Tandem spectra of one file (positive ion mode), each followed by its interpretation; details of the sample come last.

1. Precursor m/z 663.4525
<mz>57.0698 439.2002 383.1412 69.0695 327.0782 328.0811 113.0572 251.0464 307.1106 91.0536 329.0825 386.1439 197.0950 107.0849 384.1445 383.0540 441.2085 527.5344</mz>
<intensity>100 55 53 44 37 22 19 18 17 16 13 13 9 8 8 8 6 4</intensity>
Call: Ion formula C42H64O4P+; adduct and structure open. Retention 1445 s.
Candidates for C42H63O4P [M+H]+, with the chance of each: 0.11 Tris(2,4-di-tert-butylphenyl)phosphate, CC(C)(C)c1ccc(OP(=O)(Oc2ccc(C(C)(C)C)cc2C(C)(C)C)Oc2ccc(C(C)(C)C)cc2C(C)(C)C)c(C(C)(C)C)c1 | 0.89 not listed

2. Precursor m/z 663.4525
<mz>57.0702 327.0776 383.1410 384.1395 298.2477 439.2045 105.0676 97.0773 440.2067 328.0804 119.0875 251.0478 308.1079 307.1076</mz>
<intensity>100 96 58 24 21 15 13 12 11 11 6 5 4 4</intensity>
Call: Ion C42H64O4P+, likely [M+H]+ of C42H63O4P; structure open. Retention 1447 s.
Candidates for C42H63O4P [M+H]+, with the chance of each: 0.46 Tris(2,4-di-tert-butylphenyl)phosphate, CC(C)(C)c1ccc(OP(=O)(Oc2ccc(C(C)(C)C)cc2C(C)(C)C)Oc2ccc(C(C)(C)C)cc2C(C)(C)C)c(C(C)(C)C)c1 | 0.05 tris[2-(2,4,4-trimethylpentan-2-yl)phenyl] phosphate, CC(C)(C)CC(C)(C)c1ccccc1OP(=O)(Oc1ccccc1C(C)(C)CC(C)(C)C)Oc1ccccc1C(C)(C)CC(C)(C)C | 0.49 not listed

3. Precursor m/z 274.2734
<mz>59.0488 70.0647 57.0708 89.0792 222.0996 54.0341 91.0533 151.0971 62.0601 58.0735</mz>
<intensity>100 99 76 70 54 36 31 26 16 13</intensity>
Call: Ion formula C16H36NO2+; adduct and structure open. Retention 1447 s.

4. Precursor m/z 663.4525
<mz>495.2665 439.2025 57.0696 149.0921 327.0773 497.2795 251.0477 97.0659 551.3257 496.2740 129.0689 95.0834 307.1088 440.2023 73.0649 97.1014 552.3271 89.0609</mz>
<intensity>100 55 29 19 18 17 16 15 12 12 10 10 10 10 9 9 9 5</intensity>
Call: Ion formula C42H64O4P+; adduct and structure open. Retention 1440 s.
Candidates for C42H63O4P [M+H]+, with the chance of each: 0.17 Tris(2,4-di-tert-butylphenyl)phosphate, CC(C)(C)c1ccc(OP(=O)(Oc2ccc(C(C)(C)C)cc2C(C)(C)C)Oc2ccc(C(C)(C)C)cc2C(C)(C)C)c(C(C)(C)C)c1 | 0.11 tris(2,3-ditert-butylphenyl) phosphate, CC(C)(C)c1cccc(OP(=O)(Oc2cccc(C(C)(C)C)c2C(C)(C)C)Oc2cccc(C(C)(C)C)c2C(C)(C)C)c1C(C)(C)C | 0.08 tris(2,6-ditert-butylphenyl) phosphate, CC(C)(C)c1cccc(C(C)(C)C)c1OP(=O)(Oc1c(C(C)(C)C)cccc1C(C)(C)C)Oc1c(C(C)(C)C)cccc1C(C)(C)C | 0.04 tris[2-(2,4,4-trimethylpentan-2-yl)phenyl] phosphate, CC(C)(C)CC(C)(C)c1ccccc1OP(=O)(Oc1ccccc1C(C)(C)CC(C)(C)C)Oc1ccccc1C(C)(C)CC(C)(C)C | 0.60 not listed

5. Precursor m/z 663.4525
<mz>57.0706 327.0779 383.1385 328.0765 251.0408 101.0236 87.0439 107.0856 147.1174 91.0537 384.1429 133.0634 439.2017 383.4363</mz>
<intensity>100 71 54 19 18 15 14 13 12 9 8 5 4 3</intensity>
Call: Ion C42H64O4P+, likely [M+H]+ of C42H63O4P; structure open. Retention 1442 s.
Candidates for C42H63O4P [M+H]+, with the chance of each: 0.46 Tris(2,4-di-tert-butylphenyl)phosphate, CC(C)(C)c1ccc(OP(=O)(Oc2ccc(C(C)(C)C)cc2C(C)(C)C)Oc2ccc(C(C)(C)C)cc2C(C)(C)C)c(C(C)(C)C)c1 | 0.05 tris[2-(2,4,4-trimethylpentan-2-yl)phenyl] phosphate, CC(C)(C)CC(C)(C)c1ccccc1OP(=O)(Oc1ccccc1C(C)(C)CC(C)(C)C)Oc1ccccc1C(C)(C)CC(C)(C)C | 0.49 not listed

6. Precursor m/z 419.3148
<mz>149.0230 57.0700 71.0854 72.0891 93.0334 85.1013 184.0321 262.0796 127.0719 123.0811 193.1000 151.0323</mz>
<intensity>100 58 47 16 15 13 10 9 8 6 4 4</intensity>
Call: C26H42O4, seen as [M+H]+. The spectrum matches Diisononyl phthalate, CC(C)CCCCCCOC(=O)c1ccccc1C(=O)OCCCCCCC(C)C (MSI level 2). The isomer Maxacalcitol (C=C1C(=CC=C2CCCC3(C)C2CCC3C(C)OCCC(C)(C)O)CC(O)CC1O) fits about as well. Retention 1440 s.

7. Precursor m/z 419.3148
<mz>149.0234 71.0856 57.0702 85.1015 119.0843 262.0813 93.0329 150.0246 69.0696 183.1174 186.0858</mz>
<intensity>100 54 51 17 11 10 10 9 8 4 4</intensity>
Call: [M+H]+ of Diisononyl phthalate (C26H42O4); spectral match. CC(C)CCCCCCOC(=O)c1ccccc1C(=O)OCCCCCCC(C)C The isomer Maxacalcitol (C=C1C(=CC=C2CCCC3(C)C2CCC3C(C)OCCC(C)(C)O)CC(O)CC1O) fits about as well. Retention 1448 s.

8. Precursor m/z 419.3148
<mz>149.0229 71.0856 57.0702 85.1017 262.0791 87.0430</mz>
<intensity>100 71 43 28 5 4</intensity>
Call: Level 4: C26H43O4+. Retention 1441 s.

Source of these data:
Species: Tolypocladium inflatum
Instrument: 6545 Q-TOF LC/MS
Preparation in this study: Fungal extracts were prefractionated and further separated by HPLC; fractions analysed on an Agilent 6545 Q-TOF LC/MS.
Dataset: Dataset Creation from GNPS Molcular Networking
Keywords: fungi, peptaibols, peptaibiotics, tolypocladamide
